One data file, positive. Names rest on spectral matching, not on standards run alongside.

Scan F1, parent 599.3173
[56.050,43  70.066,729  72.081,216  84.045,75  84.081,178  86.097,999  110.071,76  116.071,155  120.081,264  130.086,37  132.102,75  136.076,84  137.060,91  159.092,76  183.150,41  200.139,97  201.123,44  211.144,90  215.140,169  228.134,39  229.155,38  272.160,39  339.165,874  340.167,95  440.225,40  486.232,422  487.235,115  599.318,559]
C28H44N6NaO7+; most likely C28H44N6O7 as [M+Na]+. No structure assigned. Likely class: Polypeptides. Elutes at 2.8 min.

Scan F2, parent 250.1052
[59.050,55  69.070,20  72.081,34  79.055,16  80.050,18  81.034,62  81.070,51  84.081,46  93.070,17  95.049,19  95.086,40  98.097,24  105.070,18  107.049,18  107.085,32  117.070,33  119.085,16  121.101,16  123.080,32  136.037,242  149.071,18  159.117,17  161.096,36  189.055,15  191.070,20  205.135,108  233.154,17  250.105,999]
C11H17NNaO4+; most likely C11H17NO4 as [M+Na]+. No structure assigned. Elutes at 2.8 min.

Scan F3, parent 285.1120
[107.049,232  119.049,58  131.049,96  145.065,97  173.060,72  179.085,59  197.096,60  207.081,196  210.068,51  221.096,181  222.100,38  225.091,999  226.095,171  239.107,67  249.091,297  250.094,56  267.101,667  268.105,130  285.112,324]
Ion formula C17H17O4+; adduct and structure open. Elutes at 2.8 min.

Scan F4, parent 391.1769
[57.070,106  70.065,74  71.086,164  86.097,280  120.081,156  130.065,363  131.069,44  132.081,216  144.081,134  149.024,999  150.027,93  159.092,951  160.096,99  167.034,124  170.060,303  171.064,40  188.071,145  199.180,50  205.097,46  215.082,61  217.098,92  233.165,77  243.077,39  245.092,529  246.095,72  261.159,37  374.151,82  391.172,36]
Neutral formula C22H22N4O3 ([M+H]+); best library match H-trp-trp-oh, SMILES NC(Cc1c[nH]c2ccccc12)C(=O)NC(Cc1c[nH]c2ccccc12)C(=O)O. Elutes at 2.8 min.

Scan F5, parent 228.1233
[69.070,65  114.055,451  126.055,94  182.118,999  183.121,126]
C11H18NO4+; most likely C11H17NO4 as [M+H]+. No structure assigned. Elutes at 2.8 min.
Ranked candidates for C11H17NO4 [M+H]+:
2-(2,6-dioxopiperidin-1-yl)-4-methylpentanoic acid, CC(C)CC(C(=O)O)N1C(=O)CCCC1=O (0.15)
2-(2,6-dioxopiperidin-1-yl)-3-methylpentanoic acid, CCC(C)C(C(=O)O)N1C(=O)CCCC1=O (0.14)
2-(2,6-dioxopiperidin-1-yl)hexanoic acid, CCCCC(C(=O)O)N1C(=O)CCCC1=O (0.08)
none of these (0.63)

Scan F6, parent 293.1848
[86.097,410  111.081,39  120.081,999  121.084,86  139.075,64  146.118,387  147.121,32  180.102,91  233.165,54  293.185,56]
C16H25N2O3+; most likely C16H24N2O3 as [M+H]+. No structure assigned. Likely class: Carboxylic acids and derivatives. Elutes at 2.8 min.
Ranked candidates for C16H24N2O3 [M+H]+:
COC(=O)C(CC(C)C)NC(=O)C(N)Cc1ccccc1 (0.20)
none of these (0.80)

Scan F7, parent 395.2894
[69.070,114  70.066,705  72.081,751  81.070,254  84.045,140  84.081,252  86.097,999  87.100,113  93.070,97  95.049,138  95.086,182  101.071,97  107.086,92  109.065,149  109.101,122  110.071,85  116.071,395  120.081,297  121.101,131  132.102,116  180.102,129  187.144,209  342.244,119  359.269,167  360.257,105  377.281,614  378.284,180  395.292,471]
C22H39N2O4+; most likely C22H38N2O4 as [M+H]+. No structure assigned. Elutes at 2.8 min.

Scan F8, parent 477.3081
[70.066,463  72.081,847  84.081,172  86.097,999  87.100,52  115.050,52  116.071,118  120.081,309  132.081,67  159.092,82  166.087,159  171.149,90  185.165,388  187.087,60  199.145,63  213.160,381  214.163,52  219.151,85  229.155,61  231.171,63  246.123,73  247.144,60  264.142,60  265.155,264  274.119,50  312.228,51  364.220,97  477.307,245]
C25H41N4O5+; most likely C25H40N4O5 as [M+H]+. No structure assigned. Elutes at 2.9 min.
Ranked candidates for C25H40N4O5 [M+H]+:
CCC(C)C(N)C(=O)NC(C(=O)NC(C(=O)NC(Cc1ccccc1)C(=O)O)C(C)C)C(C)C (in silico) (0.19)
CC(C)CC(N)C(=O)NC(C(=O)NC(C(=O)NC(Cc1ccccc1)C(=O)O)C(C)C)C(C)C (in silico) (0.03)
none of these (0.78)

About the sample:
Organism: Mus musculus
MS platform: QExactive
Sample: material: feces; time: 1 week; strain: DBA/2J
Data set: Mouse Paroxetine administration
